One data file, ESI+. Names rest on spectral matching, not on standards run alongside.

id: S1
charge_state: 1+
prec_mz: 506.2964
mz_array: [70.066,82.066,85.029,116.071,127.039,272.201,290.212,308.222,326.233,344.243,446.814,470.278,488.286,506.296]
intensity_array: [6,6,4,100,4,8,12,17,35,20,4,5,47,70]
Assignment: Composition C24H44NO10+; not identified further. RT 247 s.
Peak formulas, by exact mass: 70.066 C4H8N+ | 82.066 C5H8N+ | 116.071 C5H10NO2+ | 127.039 C6H7O3+ | 272.201 C18H26NO+ | 308.222 C18H30NO3+ (loss of C6H14O7) | 326.233 C18H32NO4+ (loss of C6H12O6) | 344.243 C18H34NO5+ (loss of C6H10O5) | 488.286 C24H42NO9+ (loss of H2O) | 506.296 C24H44NO10+ (precursor)

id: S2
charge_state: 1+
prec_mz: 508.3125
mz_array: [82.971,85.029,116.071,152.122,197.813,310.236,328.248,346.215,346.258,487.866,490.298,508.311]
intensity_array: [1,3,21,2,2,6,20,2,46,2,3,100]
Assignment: Composition C24H46NO10+; not identified further. Class: Fatty Acyls. RT 247 s.
Peak formulas, by exact mass: 85.029 C4H5O2+ | 116.071 C5H10NO2+ | 328.248 C18H34NO4+ (loss of C6H12O6) | 346.258 C18H36NO5+ (loss of C6H10O5) | 508.311 C24H46NO10+ (precursor)

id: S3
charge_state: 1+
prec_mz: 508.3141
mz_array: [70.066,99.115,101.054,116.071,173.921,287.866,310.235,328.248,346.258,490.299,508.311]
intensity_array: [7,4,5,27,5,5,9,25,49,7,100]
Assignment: Composition C24H46NO10+; not identified further. Class: Fatty Acyls. RT 249 s.
Peak formulas, by exact mass: 70.066 C4H8N+ | 116.071 C5H10NO2+ | 328.248 C18H34NO4+ (loss of C6H12O6) | 346.258 C18H36NO5+ (loss of C6H10O5) | 508.311 C24H46NO10+ (precursor)

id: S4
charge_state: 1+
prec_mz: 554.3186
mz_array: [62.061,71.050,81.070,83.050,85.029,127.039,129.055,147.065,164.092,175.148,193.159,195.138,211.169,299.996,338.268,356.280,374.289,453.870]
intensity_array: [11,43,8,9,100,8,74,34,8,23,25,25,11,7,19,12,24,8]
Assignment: Composition C25H48NO12+; not identified further. RT 249 s.
Peak formulas, by exact mass: 71.050 C4H7O+ | 81.070 C6H9+ | 83.050 C5H7O+ | 85.029 C4H5O2+ | 127.039 C6H7O3+ | 129.055 C6H9O3+ | 147.065 C6H11O4+ | 164.092 C6H14NO4+ | 175.148 C13H19+ | 193.159 C13H21O+ | 195.138 C12H19O2+ | 211.169 C13H23O2+ | 338.268 C20H36NO3+ | 356.280 C20H38NO4+ (loss of C5H10O8) | 374.289 C20H40NO5+ (loss of C5H8O7)

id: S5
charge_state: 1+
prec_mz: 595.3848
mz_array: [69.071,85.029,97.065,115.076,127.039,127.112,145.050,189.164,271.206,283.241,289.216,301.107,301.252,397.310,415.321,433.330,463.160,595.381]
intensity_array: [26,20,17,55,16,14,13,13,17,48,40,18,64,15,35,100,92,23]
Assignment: C33H55O9+; most likely C33H54O9 as [M+H]+. No structure assigned. RT 250 s.
Peak formulas, by exact mass: 69.071 C5H9+ | 85.029 C4H5O2+ | 97.065 C6H9O+ | 115.076 C6H11O2+ | 127.039 C6H7O3+ | 127.112 C8H15O+ | 145.050 C6H9O4+ | 189.164 C14H21+ | 271.206 C19H27O+ | 289.216 C19H29O2+ | 301.107 C17H17O5+ | 301.252 C21H33O+ | 397.310 C27H41O2+ (loss of C6H14O7) | 415.321 C27H43O3+ (loss of C6H12O6) | 433.330 C27H45O4+ (loss of C6H10O5) | 595.381 C33H55O9+ (precursor)

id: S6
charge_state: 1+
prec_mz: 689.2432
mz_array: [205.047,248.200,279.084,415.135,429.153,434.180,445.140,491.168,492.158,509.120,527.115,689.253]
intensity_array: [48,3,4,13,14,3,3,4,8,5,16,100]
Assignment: Not annotated. RT 250 s.

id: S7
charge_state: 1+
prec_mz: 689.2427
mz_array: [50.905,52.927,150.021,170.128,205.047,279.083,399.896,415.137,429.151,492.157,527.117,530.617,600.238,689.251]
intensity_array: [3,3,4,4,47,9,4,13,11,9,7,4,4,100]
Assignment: No annotation. RT 251 s.

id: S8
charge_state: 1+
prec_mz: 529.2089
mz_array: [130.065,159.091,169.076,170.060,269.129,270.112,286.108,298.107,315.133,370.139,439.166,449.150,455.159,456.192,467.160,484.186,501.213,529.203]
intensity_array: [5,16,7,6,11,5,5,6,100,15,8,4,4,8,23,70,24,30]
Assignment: C29H29N4O6+; most likely C29H28N4O6 as [M+H]+. No structure assigned. Class: Carboxylic acids and derivatives. RT 252 s.
Peak formulas, by exact mass: 130.065 C9H8N+ | 159.091 C10H11N2+ | 169.076 C11H9N2+ | 170.060 C11H8NO+ | 269.129 C16H17N2O2+ | 270.112 C16H16NO3+ | 286.108 C16H16NO4+ | 298.107 C17H16NO4+ | 315.133 C17H19N2O4+ | 439.166 C27H23N2O4+ (loss of C2H6N2O2) | 449.150 C28H21N2O4+ (loss of CH8N2O2) | 455.159 C27H23N2O5+ (loss of C2H6N2O) | 456.192 C27H26N3O4+ (loss of C2H3NO2) | 467.160 C28H23N2O5+ (loss of CH6N2O) | 484.186 C28H26N3O5+ (loss of CH3NO) | 501.213 C28H29N4O5+ (loss of CO) | 529.203 C29H29N4O6+ (precursor)

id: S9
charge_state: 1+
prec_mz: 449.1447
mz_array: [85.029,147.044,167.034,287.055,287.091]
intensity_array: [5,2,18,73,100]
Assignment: Composition C22H25O10+; not identified further. Class: Flavonoids. RT 252 s.
Peak formulas, by exact mass: 85.029 C4H5O2+ | 167.034 C8H7O4+ | 287.055 C15H11O6+ (loss of C7H14O4) | 287.091 C16H15O5+ (loss of C6H10O5)

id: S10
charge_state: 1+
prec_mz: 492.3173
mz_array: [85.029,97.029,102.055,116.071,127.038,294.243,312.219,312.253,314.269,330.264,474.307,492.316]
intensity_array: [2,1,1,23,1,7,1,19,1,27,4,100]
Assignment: C24H46NO9+; most likely C24H45NO9 as [M+H]+. No structure assigned. Class: Fatty Acyls. RT 253 s.
Peak formulas, by exact mass: 85.029 C4H5O2+ | 116.071 C5H10NO2+ | 294.243 C18H32NO2+ (loss of C6H14O7) | 312.253 C18H34NO3+ (loss of C6H12O6) | 330.264 C18H36NO4+ (loss of C6H10O5) | 474.307 C24H44NO8+ (loss of H2O) | 492.316 C24H46NO9+ (precursor)

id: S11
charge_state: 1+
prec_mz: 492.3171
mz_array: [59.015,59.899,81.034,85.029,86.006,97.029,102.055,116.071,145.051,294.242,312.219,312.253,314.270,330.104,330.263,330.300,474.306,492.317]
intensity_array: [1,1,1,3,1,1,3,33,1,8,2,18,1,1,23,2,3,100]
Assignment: C24H46NO9+; most likely C24H45NO9 as [M+H]+. No structure assigned. Class: Fatty Acyls. RT 254 s.
Peak formulas, by exact mass: 85.029 C4H5O2+ | 102.055 C4H8NO2+ | 116.071 C5H10NO2+ | 294.242 C18H32NO2+ (loss of C6H14O7) | 312.253 C18H34NO3+ (loss of C6H12O6) | 314.270 C18H36NO3+ (loss of C6H10O6) | 330.263 C18H36NO4+ (loss of C6H10O5) | 330.300 C19H40NO3+ (loss of C5H6O6) | 474.306 C24H44NO8+ (loss of H2O) | 492.317 C24H46NO9+ (precursor)

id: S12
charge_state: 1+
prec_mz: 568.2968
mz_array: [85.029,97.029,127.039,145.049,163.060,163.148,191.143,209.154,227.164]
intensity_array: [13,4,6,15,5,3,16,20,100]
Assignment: C25H46NO13+; most likely C25H42O13 as [M+NH4]+. No structure assigned. RT 254 s.
Peak formulas, by exact mass: 85.029 C4H5O2+ | 127.039 C6H7O3+ | 145.049 C6H9O4+ | 163.060 C6H11O5+ | 191.143 C13H19O+ | 209.154 C13H21O2+ | 227.164 C13H23O3+

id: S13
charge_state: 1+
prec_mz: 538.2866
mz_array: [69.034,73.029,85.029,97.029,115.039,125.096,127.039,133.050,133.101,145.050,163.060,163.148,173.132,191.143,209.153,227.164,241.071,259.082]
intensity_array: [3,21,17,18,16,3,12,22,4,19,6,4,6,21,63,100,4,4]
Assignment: C24H44NO12+; most likely C24H40O12 as [M+NH4]+. No structure assigned. RT 255 s.
Peak formulas, by exact mass: 73.029 C3H5O2+ | 85.029 C4H5O2+ | 97.029 C5H5O2+ | 115.039 C5H7O3+ | 127.039 C6H7O3+ | 133.050 C5H9O4+ | 133.101 C10H13+ | 145.050 C6H9O4+ | 163.060 C6H11O5+ | 163.148 C12H19+ | 173.132 C13H17+ | 191.143 C13H19O+ | 209.153 C13H21O2+ | 227.164 C13H23O3+ | 241.071 C11H13O6+

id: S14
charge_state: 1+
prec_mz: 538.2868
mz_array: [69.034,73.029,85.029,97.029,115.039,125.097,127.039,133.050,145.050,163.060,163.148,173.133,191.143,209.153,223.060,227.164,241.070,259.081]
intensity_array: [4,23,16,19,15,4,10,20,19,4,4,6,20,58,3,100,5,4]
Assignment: C24H44NO12+; most likely C24H40O12 as [M+NH4]+. No structure assigned. RT 255 s.
Peak formulas, by exact mass: 69.034 C4H5O+ | 73.029 C3H5O2+ | 85.029 C4H5O2+ | 97.029 C5H5O2+ | 115.039 C5H7O3+ | 127.039 C6H7O3+ | 133.050 C5H9O4+ | 145.050 C6H9O4+ | 163.060 C6H11O5+ | 163.148 C12H19+ | 173.133 C13H17+ | 191.143 C13H19O+ | 209.153 C13H21O2+ | 227.164 C13H23O3+ | 241.070 C11H13O6+ | 259.081 C11H15O7+

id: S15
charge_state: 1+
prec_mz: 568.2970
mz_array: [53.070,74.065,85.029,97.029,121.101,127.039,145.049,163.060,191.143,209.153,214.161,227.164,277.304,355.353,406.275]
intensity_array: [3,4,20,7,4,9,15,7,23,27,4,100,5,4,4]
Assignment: C25H46NO13+; most likely C25H42O13 as [M+NH4]+. No structure assigned. RT 256 s.
Peak formulas, by exact mass: 85.029 C4H5O2+ | 97.029 C5H5O2+ | 127.039 C6H7O3+ | 145.049 C6H9O4+ | 163.060 C6H11O5+ | 191.143 C13H19O+ | 209.153 C13H21O2+ | 227.164 C13H23O3+

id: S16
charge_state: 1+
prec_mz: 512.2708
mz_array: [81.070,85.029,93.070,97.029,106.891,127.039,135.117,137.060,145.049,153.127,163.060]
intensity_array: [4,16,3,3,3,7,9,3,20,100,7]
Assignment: C22H42NO12+; most likely C22H38O12 as [M+NH4]+. No structure assigned. RT 257 s.
Peak formulas, by exact mass: 81.070 C6H9+ | 85.029 C4H5O2+ | 127.039 C6H7O3+ | 135.117 C10H15+ | 145.049 C6H9O4+ | 153.127 C10H17O+ | 163.060 C6H11O5+

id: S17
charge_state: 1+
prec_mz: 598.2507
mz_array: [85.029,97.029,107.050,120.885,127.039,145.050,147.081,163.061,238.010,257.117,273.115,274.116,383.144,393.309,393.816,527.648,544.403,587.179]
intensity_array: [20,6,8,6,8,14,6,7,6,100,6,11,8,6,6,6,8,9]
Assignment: C28H40NO13+; most likely C28H36O13 as [M+NH4]+. No structure assigned. RT 258 s.
Peak formulas, by exact mass: 85.029 C4H5O2+ | 97.029 C5H5O2+ | 107.050 C7H7O+ | 127.039 C6H7O3+ | 145.050 C6H9O4+ | 147.081 C10H11O+ | 163.061 C6H11O5+ | 257.117 C16H17O3+

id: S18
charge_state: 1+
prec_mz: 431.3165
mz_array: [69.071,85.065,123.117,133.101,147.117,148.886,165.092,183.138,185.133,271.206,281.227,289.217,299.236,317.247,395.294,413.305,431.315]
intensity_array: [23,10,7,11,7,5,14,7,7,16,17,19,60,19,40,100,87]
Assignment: Formula C27H42O4, ion [M+H]+. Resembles Hecogenin (CC1CCC2(OC1)OC1CC3C4CCC5CC(O)CCC5(C)C4CC(=O)C3(C)C1C2C) but not peak for peak; possibly an isomer. Compound class: Lipids and lipid-like molecules > Prenol lipids. RT 259 s.
Peak formulas, by exact mass: 69.071 C5H9+ | 147.117 C11H15+ | 281.227 C21H29+ (loss of C6H14O4) | 299.236 C21H31O+ (loss of C6H12O3) | 317.247 C21H33O2+ (loss of C6H10O2) | 395.294 C27H39O2+ (loss of 2 H2O) | 413.305 C27H41O3+ (loss of H2O) | 431.315 C27H43O4+ (precursor)

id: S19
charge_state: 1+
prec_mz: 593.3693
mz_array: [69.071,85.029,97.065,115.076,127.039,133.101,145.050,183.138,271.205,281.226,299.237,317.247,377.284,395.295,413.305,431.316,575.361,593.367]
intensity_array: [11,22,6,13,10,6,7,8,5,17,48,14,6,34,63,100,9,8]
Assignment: Composition C33H53O9+; not identified further. RT 259 s.
Peak formulas, by exact mass: 69.071 C5H9+ | 85.029 C4H5O2+ | 97.065 C6H9O+ | 115.076 C6H11O2+ | 127.039 C6H7O3+ | 133.101 C10H13+ | 145.050 C6H9O4+ | 183.138 C11H19O2+ | 271.205 C19H27O+ | 281.226 C21H29+ | 299.237 C21H31O+ | 317.247 C21H33O2+ | 395.295 C27H39O2+ (loss of C6H14O7) | 413.305 C27H41O3+ (loss of C6H12O6) | 431.316 C27H43O4+ (loss of C6H10O5) | 593.367 C33H53O9+ (precursor)

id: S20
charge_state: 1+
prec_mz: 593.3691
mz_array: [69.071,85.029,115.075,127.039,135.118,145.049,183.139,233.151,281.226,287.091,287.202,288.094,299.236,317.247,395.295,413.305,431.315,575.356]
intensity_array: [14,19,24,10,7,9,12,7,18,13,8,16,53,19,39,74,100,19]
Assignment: Composition C33H53O9+; not identified further. RT 261 s.
Peak formulas, by exact mass: 69.071 C5H9+ | 85.029 C4H5O2+ | 115.075 C6H11O2+ | 127.039 C6H7O3+ | 135.118 C10H15+ | 145.049 C6H9O4+ | 183.139 C11H19O2+ | 281.226 C21H29+ | 287.091 C16H15O5+ | 287.202 C19H27O2+ | 299.236 C21H31O+ | 317.247 C21H33O2+ | 395.295 C27H39O2+ (loss of C6H14O7) | 413.305 C27H41O3+ (loss of C6H12O6) | 431.315 C27H43O4+ (loss of C6H10O5)

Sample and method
Species: Agave tequilana
MS platform: Orbitrap Fusion
Study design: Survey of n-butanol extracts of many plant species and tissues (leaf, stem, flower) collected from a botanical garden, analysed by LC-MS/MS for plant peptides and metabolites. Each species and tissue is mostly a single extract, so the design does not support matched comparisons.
Material: leaf
Setting: botanical garden, adult live plants
Dataset: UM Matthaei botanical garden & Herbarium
